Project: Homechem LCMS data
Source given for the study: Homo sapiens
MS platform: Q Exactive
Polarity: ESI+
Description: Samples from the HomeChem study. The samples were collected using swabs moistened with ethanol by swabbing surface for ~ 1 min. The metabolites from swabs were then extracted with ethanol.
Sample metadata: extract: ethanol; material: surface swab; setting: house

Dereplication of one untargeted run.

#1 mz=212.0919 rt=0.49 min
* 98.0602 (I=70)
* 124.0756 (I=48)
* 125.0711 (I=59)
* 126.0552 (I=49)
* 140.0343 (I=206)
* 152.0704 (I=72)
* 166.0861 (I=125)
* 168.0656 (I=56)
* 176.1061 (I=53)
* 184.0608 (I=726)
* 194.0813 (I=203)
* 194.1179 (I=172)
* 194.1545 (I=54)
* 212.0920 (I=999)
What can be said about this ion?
Best ion formula, uncertain: C10H14NO4+. (p = 0.88).
Annotated peaks: 98.0602 C5H8NO+; 124.0756 C7H10NO+; 126.0552 C6H8NO2+; 140.0343 C6H6NO3+; 152.0704 C8H10NO2+; 166.0861 C9H12NO2+; 168.0656 C8H10NO3+; 184.0608 C8H10NO4+; 194.0813 C10H12NO3+; 212.0920 C10H14NO4+ (precursor)

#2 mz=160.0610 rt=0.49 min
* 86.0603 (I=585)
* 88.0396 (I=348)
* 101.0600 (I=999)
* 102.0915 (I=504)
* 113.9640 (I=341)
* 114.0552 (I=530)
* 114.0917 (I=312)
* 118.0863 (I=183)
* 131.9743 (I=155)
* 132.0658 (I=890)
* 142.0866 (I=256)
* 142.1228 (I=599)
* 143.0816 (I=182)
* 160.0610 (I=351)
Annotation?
Composition C6H10NO4+; not identified further. (p = 0.99).
Annotated peaks: 86.0603 C4H8NO+; 88.0396 C3H6NO2+; 101.0600 C5H9O2+; 114.0552 C5H8NO2+; 132.0658 C5H10NO3+; 160.0610 C6H10NO4+ (precursor)

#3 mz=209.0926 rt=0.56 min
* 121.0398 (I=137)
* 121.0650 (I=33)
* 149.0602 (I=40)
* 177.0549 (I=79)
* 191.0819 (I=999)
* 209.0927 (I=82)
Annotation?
Best ion formula, uncertain: C10H13N2O3+. (p = 0.56).
Annotated peaks: 121.0398 C6H5N2O+; 149.0602 C9H9O2+; 191.0819 C10H11N2O2+; 209.0927 C10H13N2O3+ (precursor)

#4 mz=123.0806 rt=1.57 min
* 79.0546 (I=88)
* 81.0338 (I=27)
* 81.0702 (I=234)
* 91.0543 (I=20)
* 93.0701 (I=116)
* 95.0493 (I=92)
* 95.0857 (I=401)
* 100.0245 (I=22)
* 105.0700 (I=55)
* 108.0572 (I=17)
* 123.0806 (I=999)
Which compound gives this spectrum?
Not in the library, but it fragments like Benzyl alcohol (OCc1ccccc1) offset by +14.0157 = +CH2. That gives C8H10O ([M+H]+). Most simply one more CH2 (methylated form or homolog), position undetermined. Treat the relationship as a lead only.
Annotated peaks: 79.0546 C6H7+; 81.0702 C6H9+; 91.0543 C7H7+; 93.0701 C7H9+; 95.0493 C6H7O+; 95.0857 C7H11+; 105.0700 C8H9+; 123.0806 C8H11O+ (precursor)

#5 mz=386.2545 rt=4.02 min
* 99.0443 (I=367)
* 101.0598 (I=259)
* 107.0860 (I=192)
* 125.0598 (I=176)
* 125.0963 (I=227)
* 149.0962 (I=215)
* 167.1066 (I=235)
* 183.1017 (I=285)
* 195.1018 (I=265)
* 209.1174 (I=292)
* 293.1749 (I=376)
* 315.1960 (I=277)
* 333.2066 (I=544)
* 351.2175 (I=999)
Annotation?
Best ion formula, uncertain: C20H36NO6+. (p = 0.85).
Annotated peaks: 99.0443 C5H7O2+; 101.0598 C5H9O2+; 107.0860 C8H11+; 125.0598 C7H9O2+; 149.0962 C10H13O+; 167.1066 C10H15O2+; 183.1017 C10H15O3+; 195.1018 C11H15O3+; 209.1174 C12H17O3+; 293.1749 C17H25O4+; 315.1960 C20H27O3+; 333.2066 C20H29O4+; 351.2175 C20H31O5+

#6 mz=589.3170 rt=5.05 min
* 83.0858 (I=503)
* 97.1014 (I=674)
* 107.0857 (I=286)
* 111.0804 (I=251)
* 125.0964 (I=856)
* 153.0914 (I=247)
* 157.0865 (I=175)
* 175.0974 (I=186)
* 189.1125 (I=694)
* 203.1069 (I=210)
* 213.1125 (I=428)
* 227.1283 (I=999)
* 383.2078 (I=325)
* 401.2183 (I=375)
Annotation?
Level 4: C36H45O7+.
Annotated peaks: 83.0858 C6H11+; 97.1014 C7H13+; 107.0857 C8H11+; 111.0804 C7H11O+; 153.0914 C9H13O2+; 157.0865 C8H13O3+; 175.0974 C8H15O4+; 189.1125 C9H17O4+; 203.1069 C13H15O2+; 213.1125 C11H17O4+; 227.1283 C12H19O4+; 383.2078 C20H31O7+

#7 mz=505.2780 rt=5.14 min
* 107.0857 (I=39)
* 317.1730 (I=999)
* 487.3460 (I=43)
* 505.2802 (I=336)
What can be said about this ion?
Ion C26H42NaO8+, likely [M+Na]+ of C26H42O8; structure open. (p = 0.94).
Annotated peaks: 317.1730 C17H26NaO4+; 505.2802 C26H42NaO8+ (precursor)

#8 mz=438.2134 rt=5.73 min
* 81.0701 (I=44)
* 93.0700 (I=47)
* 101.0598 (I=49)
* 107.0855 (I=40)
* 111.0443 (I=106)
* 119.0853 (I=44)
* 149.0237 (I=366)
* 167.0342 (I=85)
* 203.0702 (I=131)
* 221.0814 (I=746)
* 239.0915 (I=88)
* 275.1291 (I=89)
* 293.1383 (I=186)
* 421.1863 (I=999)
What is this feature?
Ion C22H32NO8+, likely [M+NH4]+ of C22H28O8; structure open. (p = 0.98).
Annotated peaks: 81.0701 C6H9+; 93.0700 C7H9+; 101.0598 C5H9O2+; 107.0855 C8H11+; 111.0443 C6H7O2+; 119.0853 C9H11+; 149.0237 C8H5O3+; 167.0342 C8H7O4+; 203.0702 C12H11O3+; 221.0814 C12H13O4+; 239.0915 C12H15O5+; 275.1291 C16H19O4+; 293.1383 C16H21O5+; 421.1863 C22H29O8+
Possible structures for C22H28O8 [M+NH4]+ (probability): PA-BD2-AA cylic, O=C1CCCCC(=O)OCCCCOC(=O)c2ccccc2C(=O)OCCCCO1 (22%); O=C1CCCCC(=O)OCCCCOC(=O)c2ccc(cc2)C(=O)OCCCCO1 (9%); not listed (69%)

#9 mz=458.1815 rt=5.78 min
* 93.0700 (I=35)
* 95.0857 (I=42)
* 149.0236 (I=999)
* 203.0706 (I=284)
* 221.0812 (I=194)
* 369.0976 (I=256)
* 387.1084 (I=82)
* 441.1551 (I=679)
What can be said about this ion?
Ion C24H28NO8+, likely [M+NH4]+ of C24H24O8; structure open. Class: Benzene and substituted derivatives. (p = 0.98).
Annotated peaks: 95.0857 C7H11+; 149.0236 C8H5O3+; 203.0706 C12H11O3+; 221.0812 C12H13O4+; 369.0976 C20H17O7+; 387.1084 C20H19O8+; 441.1551 C24H25O8+
Possible structures for C24H24O8 [M+NH4]+ (probability): pharacine, O=C1OCCCCOC(=O)c2ccc(cc2)C(=O)OCCCCOC(=O)c2ccc1cc2 (44%); O=C1OCCCCOC(=O)c2ccccc2C(=O)OCCCCOC(=O)c2ccccc21 (5%); not listed (51%)

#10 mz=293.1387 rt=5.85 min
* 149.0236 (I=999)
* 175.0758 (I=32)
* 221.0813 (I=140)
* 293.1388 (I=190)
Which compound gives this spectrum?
Composition C16H21O5+; not identified further. (p = 0.97).
Annotated peaks: 149.0236 C8H5O3+; 221.0813 C12H13O4+; 293.1388 C16H21O5+ (precursor)

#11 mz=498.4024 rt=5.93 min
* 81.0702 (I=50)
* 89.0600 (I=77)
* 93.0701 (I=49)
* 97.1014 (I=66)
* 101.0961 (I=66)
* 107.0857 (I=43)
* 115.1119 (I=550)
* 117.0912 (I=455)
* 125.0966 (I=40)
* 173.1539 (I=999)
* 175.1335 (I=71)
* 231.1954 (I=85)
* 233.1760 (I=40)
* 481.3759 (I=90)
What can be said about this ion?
Ion C25H56NO8+, likely [M+NH4]+ of C25H52O8; structure open. Class: Organooxygen compounds. (p = 0.95).
Annotated peaks: 81.0702 C6H9+; 89.0600 C4H9O2+; 93.0701 C7H9+; 97.1014 C7H13+; 101.0961 C6H13O+; 107.0857 C8H11+; 115.1119 C7H15O+; 117.0912 C6H13O2+; 173.1539 C10H21O2+; 175.1335 C9H19O3+; 231.1954 C13H27O3+; 233.1760 C12H25O4+; 481.3759 C25H53O8+
Possible structures for C25H52O8 [M+NH4]+ (probability): CCCCOCC(C)OCC(C)OCC(C)OCC(C)OCC(C)OCC(C)OCC(C)O (30%); CC(C)COC(C)COC(C)COC(C)COC(C)COC(C)COC(C)COC(C)CO (5%); CCCCOC(C)COC(C)COC(C)COC(C)COC(C)COC(C)COC(C)CO (4%); not listed (61%)

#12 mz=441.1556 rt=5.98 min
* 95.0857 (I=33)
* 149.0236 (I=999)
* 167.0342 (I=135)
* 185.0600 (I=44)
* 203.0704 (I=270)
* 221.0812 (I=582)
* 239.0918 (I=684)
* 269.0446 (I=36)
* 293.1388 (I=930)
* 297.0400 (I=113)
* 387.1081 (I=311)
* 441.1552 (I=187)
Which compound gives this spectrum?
Best ion formula, uncertain: C24H25O8+. Class: Benzene and substituted derivatives. (p = 0.78).
Annotated peaks: 149.0236 C8H5O3+; 167.0342 C8H7O4+; 185.0600 C12H9O2+; 203.0704 C12H11O3+; 221.0812 C12H13O4+; 239.0918 C12H15O5+; 293.1388 C16H21O5+; 297.0400 C16H9O6+; 387.1081 C20H19O8+; 441.1552 C24H25O8+ (precursor)
